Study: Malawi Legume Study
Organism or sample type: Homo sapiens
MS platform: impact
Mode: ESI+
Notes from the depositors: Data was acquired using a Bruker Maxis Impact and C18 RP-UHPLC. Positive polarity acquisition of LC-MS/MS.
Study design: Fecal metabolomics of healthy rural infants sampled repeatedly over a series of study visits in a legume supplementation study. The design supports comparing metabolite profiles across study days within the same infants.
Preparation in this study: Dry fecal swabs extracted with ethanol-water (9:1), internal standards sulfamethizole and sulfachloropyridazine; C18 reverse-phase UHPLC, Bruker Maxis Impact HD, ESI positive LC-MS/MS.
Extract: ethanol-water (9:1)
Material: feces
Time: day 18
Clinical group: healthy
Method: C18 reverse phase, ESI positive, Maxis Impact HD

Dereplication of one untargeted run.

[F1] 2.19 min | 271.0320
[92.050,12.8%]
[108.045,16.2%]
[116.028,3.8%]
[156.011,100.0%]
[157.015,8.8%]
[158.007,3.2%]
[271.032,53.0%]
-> C9H10N4O2S2, seen as [M+H]+; assigned to sulfamethizole, Cc1nnc(NS(=O)(=O)c2ccc(N)cc2)s1. Likely class: Benzene and substituted derivatives.
Peak assignments: m/z 271.032 C9H11N4O2S2+ (precursor); m/z 156.011 C6H6NO2S+ (piece *S(=O)(=O)c1ccc(N)cc1); m/z 108.045 C6H6NO+; m/z 92.050 C6H6N+ (piece *c1ccc(N)cc1)
Chance of each structure for C9H10N4O2S2 [M+H]+: sulfamethizole, Cc1nnc(NS(=O)(=O)c2ccc(N)cc2)s1 0.94; other 0.06

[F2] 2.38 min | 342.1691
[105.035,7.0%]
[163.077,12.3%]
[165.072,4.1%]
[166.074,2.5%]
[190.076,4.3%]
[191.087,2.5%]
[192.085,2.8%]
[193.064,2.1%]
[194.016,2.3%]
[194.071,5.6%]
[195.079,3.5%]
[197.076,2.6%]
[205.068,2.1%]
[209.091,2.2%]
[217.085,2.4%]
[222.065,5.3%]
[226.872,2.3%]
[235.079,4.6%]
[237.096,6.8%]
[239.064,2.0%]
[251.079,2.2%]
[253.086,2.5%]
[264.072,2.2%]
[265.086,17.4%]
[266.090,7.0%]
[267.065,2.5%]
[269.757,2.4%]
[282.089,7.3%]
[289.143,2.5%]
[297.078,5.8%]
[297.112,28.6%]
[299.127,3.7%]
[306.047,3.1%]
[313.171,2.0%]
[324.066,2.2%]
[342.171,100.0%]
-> Ion formula C20H24NO4+; adduct and structure open.
Peak assignments: m/z 342.171 C20H24NO4+ (precursor); m/z 299.127 C18H19O4+ (loss of C2H5N); m/z 297.112 C18H17O4+ (loss of C2H7N); m/z 289.143 C17H21O4+ (loss of C3H3N); m/z 265.086 C17H13O3+ (loss of C3H11NO); m/z 253.086 C16H13O3+ (loss of C4H11NO); m/z 217.085 C13H13O3+; m/z 195.079 C14H11O+; m/z 193.064 C14H9O+; m/z 191.087 C15H11+; m/z 165.072 C13H9+; m/z 163.077 C10H11O2+; m/z 105.035 C7H5O+

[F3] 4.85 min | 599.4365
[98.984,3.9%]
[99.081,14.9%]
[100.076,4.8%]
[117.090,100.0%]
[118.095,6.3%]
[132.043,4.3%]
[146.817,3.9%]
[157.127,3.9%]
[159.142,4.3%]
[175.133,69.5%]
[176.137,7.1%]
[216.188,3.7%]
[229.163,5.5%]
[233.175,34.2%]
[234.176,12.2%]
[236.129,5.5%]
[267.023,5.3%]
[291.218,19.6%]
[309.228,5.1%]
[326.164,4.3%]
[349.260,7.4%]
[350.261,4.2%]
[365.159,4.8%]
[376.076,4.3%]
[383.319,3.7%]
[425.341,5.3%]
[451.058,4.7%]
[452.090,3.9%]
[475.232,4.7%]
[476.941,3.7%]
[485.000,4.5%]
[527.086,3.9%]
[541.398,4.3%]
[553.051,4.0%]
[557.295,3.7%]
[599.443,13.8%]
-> [M+H]+ of C30H62O11: PPG (10), CC(O)COC(C)COC(C)COC(C)COC(C)COC(C)COC(C)COC(C)COC(C)COC(C)CO, or an isomer much like it.
Peak assignments: m/z 599.443 C30H63O11+ (precursor); m/z 541.398 C27H57O10+ (loss of C3H6O); m/z 349.260 C18H37O6+; m/z 309.228 C15H33O6+; m/z 291.218 C15H31O5+; m/z 233.175 C12H25O4+; m/z 175.133 C9H19O3+; m/z 117.090 C6H13O2+; m/z 99.081 C6H11O+
Chance of each structure for C30H62O11 [M+H]+: PPG (10), CC(O)COC(C)COC(C)COC(C)COC(C)COC(C)COC(C)COC(C)COC(C)COC(C)CO 0.42; CC(O)COC(C)COC(C)COC(C)COC(C)COCC(C)OCC(C)OCC(C)OCC(C)OCC(C)O 0.13; other 0.45
